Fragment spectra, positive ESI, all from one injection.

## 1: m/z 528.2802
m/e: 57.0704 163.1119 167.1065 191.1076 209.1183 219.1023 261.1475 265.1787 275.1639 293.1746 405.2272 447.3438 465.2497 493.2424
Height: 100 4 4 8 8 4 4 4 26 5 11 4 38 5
ann: [C4H9+] - [C10H15O2+] [C12H15O2+] [C12H17O3+] [C13H15O3+] - - [C17H23O3+] [C17H25O4+] [C23H33O6+ (C3H9NO4 lost)] - [C25H37O8+ (CH5NO2 lost)] [C26H37O9+ (H2O + NH3 lost)]
-> C26H42NO10+; most likely C26H38O10 as [M+NH4]+. No structure assigned. Class: Carboxylic acids and derivatives. It comes off at 284 s.

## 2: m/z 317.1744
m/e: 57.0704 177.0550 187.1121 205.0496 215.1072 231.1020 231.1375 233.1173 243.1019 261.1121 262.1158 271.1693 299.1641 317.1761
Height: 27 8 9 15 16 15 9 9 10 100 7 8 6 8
ann: [C4H9+] [C10H9O3+ (C9H16O lost)] [C13H15O+ (C6H10O3 lost)] [C11H9O4+ (C8H16 lost)] [C14H15O2+ (C5H10O2 lost)] [C14H15O3+ (C5H10O lost)] [C15H19O2+ (C4H6O2 lost)] [C14H17O3+ (C5H8O lost)] [C15H15O3+ (C4H10O lost)] [C15H17O4+ (C4H8 lost)] - [C18H23O2+ (CH2O2 lost)] [C19H23O3+ (H2O lost)] [C19H25O4+ (precursor)]
-> The ion is C19H25O4+. It comes off at 271 s.

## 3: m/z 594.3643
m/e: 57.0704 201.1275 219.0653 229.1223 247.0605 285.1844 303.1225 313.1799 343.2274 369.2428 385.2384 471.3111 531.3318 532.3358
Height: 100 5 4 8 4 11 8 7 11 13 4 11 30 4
ann: [C4H9+] [C14H17O+] - [C15H17O2+] - [C19H25O2+] [C17H19O5+] [C20H25O3+] [C22H31O3+] [C24H33O3+] [C24H33O4+] [C29H43O5+ (C3H9NO4 lost)] [C31H47O7+ (CH5NO2 lost)] -
-> C32H52NO9+; most likely C32H48O9 as [M+NH4]+. No structure assigned. It comes off at 304 s.

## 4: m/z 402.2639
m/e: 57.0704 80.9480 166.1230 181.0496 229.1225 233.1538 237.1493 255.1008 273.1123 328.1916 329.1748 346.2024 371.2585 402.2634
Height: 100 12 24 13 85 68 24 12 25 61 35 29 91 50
ann: [C4H9+] - [C10H16NO+] [C9H9O4+] [C15H17O2+ (C9H19NO2 lost)] [C15H21O2+ (C9H15NO2 lost)] [C14H21O3+ (C10H15NO lost)] - [C16H17O4+ (C8H19N lost)] [C20H26NO3+ (C4H10O lost)] [C20H25O4+ (C4H11N lost)] [C20H28NO4+ (C4H8 lost)] - [C24H36NO4+ (precursor)]
-> C24H36NO4+; most likely C24H35NO4 as [M+H]+. No structure assigned. It comes off at 318 s.

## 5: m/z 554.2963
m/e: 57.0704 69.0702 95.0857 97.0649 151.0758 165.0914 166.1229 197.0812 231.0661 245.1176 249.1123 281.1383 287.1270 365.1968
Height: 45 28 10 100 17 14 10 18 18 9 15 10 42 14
ann: [C4H9+] [C5H9+] [C7H11+] [C6H9O+] [C9H11O2+] [C10H13O2+] [C10H16NO+] [C10H13O4+] [C13H11O4+] [C15H17O3+] [C14H17O4+] [C15H21O5+] [C17H19O4+] [C20H29O6+ (C8H15NO4 lost)]
-> C28H44NO10+; most likely C28H40O10 as [M+NH4]+. No structure assigned. It comes off at 271 s.

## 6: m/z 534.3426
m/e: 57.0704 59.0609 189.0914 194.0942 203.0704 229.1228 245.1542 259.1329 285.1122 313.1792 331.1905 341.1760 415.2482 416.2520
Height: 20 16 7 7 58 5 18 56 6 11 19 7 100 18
ann: [C4H9+] - [C12H13O2+] - [C12H11O3+] [C15H17O2+] [C16H21O2+] [C16H19O3+] [C17H17O4+] [C20H25O3+] [C20H27O4+] - [C25H35O5+ (C5H13NO2 lost)] -
-> C30H48NO7+; most likely C30H44O7 as [M+NH4]+. No structure assigned. It comes off at 315 s.

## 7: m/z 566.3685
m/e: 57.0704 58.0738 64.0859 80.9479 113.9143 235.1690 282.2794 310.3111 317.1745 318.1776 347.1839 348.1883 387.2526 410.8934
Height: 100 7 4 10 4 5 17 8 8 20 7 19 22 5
ann: [C4H9+] - - - - [C15H23O2+] [C18H36NO+] [C20H40NO+] [C19H25O4+] - [C20H27O5+] - [C24H35O4+ (C7H17NO4 lost)] -
-> C31H52NO8+; most likely C31H48O8 as [M+NH4]+. No structure assigned. Another ion of the same compound would help confirm this. It comes off at 330 s.

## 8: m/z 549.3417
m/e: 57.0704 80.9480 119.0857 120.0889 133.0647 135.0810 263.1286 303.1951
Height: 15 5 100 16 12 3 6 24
ann: [C4H9+] - [C9H11+] - [C9H9O+] - [C15H19O4+] [C19H27O3+]
-> C31H49O8+; most likely C31H48O8 as [M+H]+. No structure assigned. Another ion of the same compound would help confirm this. It comes off at 325 s.

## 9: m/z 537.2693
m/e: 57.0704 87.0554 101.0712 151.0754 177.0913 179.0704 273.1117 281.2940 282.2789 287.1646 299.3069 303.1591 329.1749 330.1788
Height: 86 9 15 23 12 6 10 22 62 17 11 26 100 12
ann: [C4H9+] - - [C9H11O2+] [C11H13O2+] [C10H11O3+] [C16H17O4+] - - [C18H23O3+] - [C18H23O4+] [C20H25O4+] -
-> The ion is C28H41O10+. Another ion of the same compound would help confirm this. It comes off at 275 s.

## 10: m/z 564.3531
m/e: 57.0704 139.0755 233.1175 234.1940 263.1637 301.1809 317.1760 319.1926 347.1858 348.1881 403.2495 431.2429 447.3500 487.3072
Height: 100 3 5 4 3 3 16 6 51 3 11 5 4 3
ann: [C4H9+] - [C14H17O3+] - - - [C19H25O4+] - [C20H27O5+] - [C24H35O5+ (C7H15NO3 lost)] [C25H35O6+ (C6H15NO2 lost)] - -
-> C31H50NO8+; most likely C31H46O8 as [M+NH4]+. No structure assigned. It comes off at 331 s.

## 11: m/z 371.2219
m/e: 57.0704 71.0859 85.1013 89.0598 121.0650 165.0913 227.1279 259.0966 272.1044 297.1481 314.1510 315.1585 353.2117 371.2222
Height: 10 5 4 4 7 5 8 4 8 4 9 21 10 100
ann: [C4H9+] [C5H11+] [C6H13+] - [C8H9O+] [C10H13O2+] [C12H19O4+ (C11H12 lost)] [C15H15O4+ (C8H16 lost)] [C16H16O4+•] [C19H21O3+ (C4H10O lost)] [C19H22O4+•] [C19H23O4+ (C4H8 lost)] [C23H29O3+ (H2O lost)] [C23H31O4+ (precursor)]
-> The ion is C23H31O4+. It comes off at 287 s.

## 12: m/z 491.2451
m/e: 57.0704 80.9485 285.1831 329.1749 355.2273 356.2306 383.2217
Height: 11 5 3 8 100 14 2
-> No confident match or formula. It comes off at 274 s.

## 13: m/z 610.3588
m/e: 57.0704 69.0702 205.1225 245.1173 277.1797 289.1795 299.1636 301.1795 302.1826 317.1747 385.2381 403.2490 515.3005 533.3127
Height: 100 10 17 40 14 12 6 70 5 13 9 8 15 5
ann: [C4H9+] [C5H9+] [C13H17O2+] [C15H17O3+] [C17H25O3+] [C18H25O3+] [C19H23O3+] [C19H25O3+] - [C19H25O4+] [C24H33O4+] [C24H35O5+] [C30H43O7+ (C2H9NO3 lost)] [C30H45O8+ (C2H7NO2 lost)]
-> C32H52NO10+; most likely C32H48O10 as [M+NH4]+. No structure assigned. It comes off at 281 s.

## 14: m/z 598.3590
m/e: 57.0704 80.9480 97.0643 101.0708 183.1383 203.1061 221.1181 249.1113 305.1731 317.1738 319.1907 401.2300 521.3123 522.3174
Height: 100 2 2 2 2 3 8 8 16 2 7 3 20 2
ann: [C4H9+] - - - - - [C13H17O3+] [C14H17O4+] - - [C19H27O4+] - [C29H45O8+ (C2H7NO2 lost)] -
-> C31H52NO10+; most likely C31H48O10 as [M+NH4]+. No structure assigned. It comes off at 278 s.

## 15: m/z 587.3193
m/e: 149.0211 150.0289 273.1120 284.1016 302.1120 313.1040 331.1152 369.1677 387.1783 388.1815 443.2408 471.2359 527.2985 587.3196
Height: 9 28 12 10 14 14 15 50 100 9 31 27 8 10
ann: [C6H6NaO3+] - [C16H17O4+] [C15H17NaO4+•] [C15H19NaO5+•] [C16H18NaO5+] [C16H20NaO6+] [C20H26NaO5+] [C20H28NaO6+] - [C24H36NaO6+ (C7H12O3 lost)] [C25H36NaO7+ (C6H12O2 lost)] [C29H44NaO7+ (C2H4O2 lost)] [C31H48NaO9+ (precursor)]
-> C31H48NaO9+; most likely C31H48O9 as [M+Na]+. No structure assigned. It comes off at 338 s.

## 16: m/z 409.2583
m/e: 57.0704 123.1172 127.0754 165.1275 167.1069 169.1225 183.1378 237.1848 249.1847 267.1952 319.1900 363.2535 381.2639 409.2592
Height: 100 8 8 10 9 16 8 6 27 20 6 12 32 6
ann: [C4H9+] [C9H15+] [C7H11O2+] [C11H17O+] [C10H15O2+] [C10H17O2+] [C11H19O2+] [C15H25O2+ (C8H12O4 lost)] [C16H25O2+ (C7H12O4 lost)] [C16H27O3+ (C7H10O3 lost)] [C19H27O4+ (C4H10O2 lost)] [C22H35O4+ (CH2O2 lost)] [C22H37O5+ (CO lost)] [C23H37O6+ (precursor)]
-> The ion is C23H37O6+. It comes off at 282 s.

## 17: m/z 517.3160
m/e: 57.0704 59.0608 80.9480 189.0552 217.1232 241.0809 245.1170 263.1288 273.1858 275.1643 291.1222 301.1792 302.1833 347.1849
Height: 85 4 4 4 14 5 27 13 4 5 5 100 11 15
ann: [C4H9+] - - - [C14H17O2+] - [C15H17O3+] [C15H19O4+] - [C17H23O3+] [C16H19O5+] [C19H25O3+] - [C20H27O5+ (C10H18O2 lost)]
-> The ion is C30H45O7+. Another ion of the same compound would help confirm this. It comes off at 307 s.

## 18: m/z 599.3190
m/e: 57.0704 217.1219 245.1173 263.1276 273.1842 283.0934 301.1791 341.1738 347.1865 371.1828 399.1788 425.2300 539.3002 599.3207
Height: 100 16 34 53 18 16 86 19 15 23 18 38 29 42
ann: [C4H9+] [C14H17O2+] [C15H17O3+] [C15H19O4+] - [C15H16NaO4+] - - [C20H27O5+] [C20H28NaO5+] - [C24H34NaO5+ (C8H14O4 lost)] - [C32H48NaO9+ (precursor)]
-> C32H48NaO9+; most likely C32H48O9 as [M+Na]+. No structure assigned. It comes off at 306 s.

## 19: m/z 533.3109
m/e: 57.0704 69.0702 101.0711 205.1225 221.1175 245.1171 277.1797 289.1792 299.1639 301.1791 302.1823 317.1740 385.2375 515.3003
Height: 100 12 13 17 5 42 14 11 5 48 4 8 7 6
ann: [C4H9+] [C5H9+] - [C13H17O2+] [C13H17O3+] [C15H17O3+] [C17H25O3+] [C18H25O3+] [C19H23O3+] [C19H25O3+] - [C19H25O4+] [C24H33O4+ (C6H12O4 lost)] [C30H43O7+ (H2O lost)]
-> The ion is C30H45O8+. It comes off at 282 s.

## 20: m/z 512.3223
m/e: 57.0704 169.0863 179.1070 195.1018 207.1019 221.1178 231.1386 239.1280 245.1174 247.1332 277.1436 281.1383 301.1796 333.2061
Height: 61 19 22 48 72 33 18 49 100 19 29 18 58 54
ann: [C4H9+] [C9H13O3+] [C11H15O2+] [C11H15O3+] [C12H15O3+] [C13H17O3+] [C15H19O2+] [C13H19O4+] [C15H17O3+] [C15H19O3+] [C16H21O4+] [C15H21O5+] - [C20H29O4+ (C7H17NO4 lost)]
-> C27H46NO8+; most likely C27H42O8 as [M+NH4]+. No structure assigned. It comes off at 293 s.

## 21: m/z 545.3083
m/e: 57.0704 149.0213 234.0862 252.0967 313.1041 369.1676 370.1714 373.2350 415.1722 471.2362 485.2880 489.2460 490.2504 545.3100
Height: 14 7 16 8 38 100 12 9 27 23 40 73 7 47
ann: [C4H9+] [C6H6NaO3+] [C11H15NaO4+•] - [C16H18NaO5+] [C20H26NaO5+ (C9H20O3 lost)] - [C21H34NaO4+ (C8H12O4 lost)] [C21H28NaO7+ (C8H18O lost)] [C25H36NaO7+ (C4H10O lost)] [C27H42NaO6+ (C2H4O2 lost)] [C25H38NaO8+ (C4H8 lost)] - [C29H46NaO8+ (precursor)]
-> C29H46NaO8+; most likely C29H46O8 as [M+Na]+. No structure assigned. It comes off at 324 s.

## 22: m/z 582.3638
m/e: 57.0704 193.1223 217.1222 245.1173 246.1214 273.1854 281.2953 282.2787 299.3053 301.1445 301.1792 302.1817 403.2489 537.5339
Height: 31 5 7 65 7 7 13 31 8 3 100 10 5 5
ann: [C4H9+] [C12H17O2+] [C14H17O2+] [C15H17O3+] - [C18H25O2+] - [C18H36NO+] - - [C19H25O3+] - [C24H35O5+ (C7H17NO4 lost)] -
-> The ion is C31H52NO9+. Another ion of the same compound would help confirm this. It comes off at 332 s.

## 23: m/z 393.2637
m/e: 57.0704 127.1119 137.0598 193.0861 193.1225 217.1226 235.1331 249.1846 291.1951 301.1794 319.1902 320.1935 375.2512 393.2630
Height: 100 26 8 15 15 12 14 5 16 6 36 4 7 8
ann: [C4H9+] [C8H15O+] [C8H9O2+] [C11H13O3+] [C12H17O2+] [C14H17O2+ (C9H20O3 lost)] [C14H19O3+ (C9H18O2 lost)] [C16H25O2+ (C7H12O3 lost)] [C18H27O3+ (C5H10O2 lost)] - [C19H27O4+ (C4H10O lost)] - - [C23H37O5+ (precursor)]
-> The ion is C23H37O5+. It comes off at 272 s.

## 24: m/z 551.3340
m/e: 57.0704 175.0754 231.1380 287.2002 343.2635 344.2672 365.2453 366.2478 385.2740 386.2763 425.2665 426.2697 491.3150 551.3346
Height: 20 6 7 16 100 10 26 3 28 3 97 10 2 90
ann: [C4H9+] [C11H11O2+] [C15H19O2+] [C19H27O2+] [C23H35O2+] - [C23H34NaO2+ (C9H14O4 lost)] - [C25H37O3+ (C7H11NaO3 lost)] - [C25H38NaO4+ (C7H10O2 lost)] - - [C32H48NaO6+ (precursor)]
-> C32H48NaO6+; most likely C32H48O6 as [M+Na]+. No structure assigned. It comes off at 335 s.

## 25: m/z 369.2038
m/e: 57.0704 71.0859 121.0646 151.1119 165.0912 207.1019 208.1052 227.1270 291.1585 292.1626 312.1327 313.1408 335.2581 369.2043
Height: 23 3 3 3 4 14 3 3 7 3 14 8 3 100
ann: [C4H9+] [C5H11+] [C8H9O+] [C10H15O+] [C10H13O2+] [C12H15O3+ (C9H15NaO lost)] - [C12H19O4+ (C9H11Na lost)] - - [C17H21NaO4+•] [C17H22NaO4+ (C4H8 lost)] - [C21H30NaO4+ (precursor)]
-> C21H30NaO4+; most likely C21H30O4 as [M+Na]+. No structure assigned. It comes off at 285 s.

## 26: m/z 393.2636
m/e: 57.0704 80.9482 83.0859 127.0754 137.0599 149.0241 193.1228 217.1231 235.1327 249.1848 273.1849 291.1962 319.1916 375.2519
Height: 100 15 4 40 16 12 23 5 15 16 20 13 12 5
ann: [C4H9+] - [C6H11+] [C7H11O2+] [C8H9O2+] [C8H5O3+] [C12H17O2+] [C14H17O2+ (C9H20O3 lost)] [C14H19O3+ (C9H18O2 lost)] [C16H25O2+ (C7H12O3 lost)] [C18H25O2+ (C5H12O3 lost)] [C18H27O3+ (C5H10O2 lost)] [C19H27O4+ (C4H10O lost)] [C23H35O4+ (H2O lost)]
-> The ion is C23H37O5+. It comes off at 328 s.

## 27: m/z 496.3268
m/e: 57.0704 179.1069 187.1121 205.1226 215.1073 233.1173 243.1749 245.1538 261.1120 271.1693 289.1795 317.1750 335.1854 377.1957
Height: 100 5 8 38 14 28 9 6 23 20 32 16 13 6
ann: [C4H9+] [C11H15O2+] [C13H15O+] [C13H17O2+] [C14H15O2+] [C14H17O3+] [C17H23O+] [C16H21O2+] [C15H17O4+] [C18H23O2+] [C18H25O3+] - [C19H27O5+ (C8H19NO2 lost)] -
-> C27H46NO7+; most likely C27H42O7 as [M+NH4]+. No structure assigned. It comes off at 277 s.

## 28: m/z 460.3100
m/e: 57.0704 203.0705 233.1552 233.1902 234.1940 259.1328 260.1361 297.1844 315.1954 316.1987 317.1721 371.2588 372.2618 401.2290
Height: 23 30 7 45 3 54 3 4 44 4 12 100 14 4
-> Unassigned. It comes off at 313 s.

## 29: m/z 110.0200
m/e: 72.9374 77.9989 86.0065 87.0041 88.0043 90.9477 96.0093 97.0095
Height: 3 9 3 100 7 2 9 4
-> Unassigned. It comes off at 334 s.

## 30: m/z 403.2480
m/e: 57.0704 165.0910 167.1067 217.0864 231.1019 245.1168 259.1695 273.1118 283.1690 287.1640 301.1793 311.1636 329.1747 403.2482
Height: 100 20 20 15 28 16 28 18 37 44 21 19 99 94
ann: [C4H9+] [C10H13O2+] [C10H15O2+] [C13H13O3+ (C11H22O2 lost)] [C14H15O3+ (C10H20O2 lost)] [C15H17O3+ (C9H18O2 lost)] [C17H23O2+ (C7H12O3 lost)] [C16H17O4+ (C8H18O lost)] [C19H23O2+ (C5H12O3 lost)] [C18H23O3+ (C6H12O2 lost)] [C19H25O3+ (C5H10O2 lost)] - [C20H25O4+ (C4H10O lost)] [C24H35O5+ (precursor)]
-> The ion is C24H35O5+. It comes off at 323 s.

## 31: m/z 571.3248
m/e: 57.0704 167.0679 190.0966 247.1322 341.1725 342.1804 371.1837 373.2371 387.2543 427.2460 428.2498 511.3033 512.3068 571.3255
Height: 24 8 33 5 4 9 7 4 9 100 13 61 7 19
ann: [C4H9+] [C7H12NaO3+] - [C15H19O3+] [C19H26NaO4+] - [C20H28NaO5+] - [C24H35O4+ (C7H13NaO4 lost)] [C24H36NaO5+ (C7H12O3 lost)] - [C29H44NaO6+ (C2H4O2 lost)] - [C31H48NaO8+ (precursor)]
-> C31H48NaO8+; most likely C31H48O8 as [M+Na]+. No structure assigned. It comes off at 328 s.

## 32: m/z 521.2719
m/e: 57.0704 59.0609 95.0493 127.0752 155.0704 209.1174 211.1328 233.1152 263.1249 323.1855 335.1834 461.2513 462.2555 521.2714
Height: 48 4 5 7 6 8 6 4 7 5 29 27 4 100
ann: [C4H9+] - [C6H7O+] [C7H11O2+] [C8H11O3+] [C12H17O3+] [C12H19O3+] [C12H18NaO3+] [C13H20NaO4+] [C18H27O5+ (C8H15NaO4 lost)] [C17H28NaO5+ (C9H14O4 lost)] [C24H38NaO7+ (C2H4O2 lost)] - [C26H42NaO9+ (precursor)]
-> C26H42NaO9+; most likely C26H42O9 as [M+Na]+. No structure assigned. It comes off at 314 s.

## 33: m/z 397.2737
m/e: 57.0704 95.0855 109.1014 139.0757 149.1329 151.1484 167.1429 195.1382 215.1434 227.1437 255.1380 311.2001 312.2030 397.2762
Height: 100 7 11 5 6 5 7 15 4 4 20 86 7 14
ann: [C4H9+] [C7H11+] [C8H13+] [C8H11O2+] [C11H17+] [C11H19+] [C11H19O+] [C12H19O2+] - - [C17H19O2+ (C9H18O lost)] [C21H27O2+ (C5H10O lost)] - [C26H37O3+ (precursor)]
-> The ion is C26H37O3+. It comes off at 312 s.

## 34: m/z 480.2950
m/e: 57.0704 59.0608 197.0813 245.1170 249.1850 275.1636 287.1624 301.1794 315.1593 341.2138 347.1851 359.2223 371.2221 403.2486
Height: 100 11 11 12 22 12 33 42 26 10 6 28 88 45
ann: [C4H9+] - [C10H13O4+] [C15H17O3+] [C16H25O2+] [C17H23O3+] - [C19H25O3+ (C7H17NO4 lost)] - - [C20H27O5+ (C6H15NO2 lost)] [C22H31O4+ (C4H11NO3 lost)] [C23H31O4+ (C3H11NO3 lost)] [C24H35O5+ (C2H7NO2 lost)]
-> C26H42NO7+; most likely C26H38O7 as [M+NH4]+. No structure assigned. It comes off at 300 s.

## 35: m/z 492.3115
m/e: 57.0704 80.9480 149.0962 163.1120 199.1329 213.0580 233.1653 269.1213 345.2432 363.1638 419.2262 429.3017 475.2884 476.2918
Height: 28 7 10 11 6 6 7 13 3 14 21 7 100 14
ann: [C4H9+] - [C10H13O+] [C11H15O+] [C11H19O3+] [C10H13O3S+] - [C14H21O3S+] - [C20H27O4S+ (C8H19N lost)] [C24H35O4S+ (C4H11N lost)] - [C28H43O4S+ (NH3 lost)] -
-> C28H46NO4S+; most likely C28H42O4S as [M+NH4]+. No structure assigned. It comes off at 315 s.
Ranked candidates for C28H42O4S [M+NH4]+: CC(C)(C)c1cc(S(=O)(=O)c2cc(C(C)(C)C)c(O)c(C(C)(C)C)c2)cc(C(C)(C)C)c1O, p=35% | none of these, p=65%

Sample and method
Source given for the study: environmental samples
Acquired on: Q Exactive
Preparation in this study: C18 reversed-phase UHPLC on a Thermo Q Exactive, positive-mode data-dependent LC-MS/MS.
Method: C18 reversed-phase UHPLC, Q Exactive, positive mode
Data set: EMP 500 Metabolomics
Tags: EMP500, Earth Microbiome Project, Metabolomics
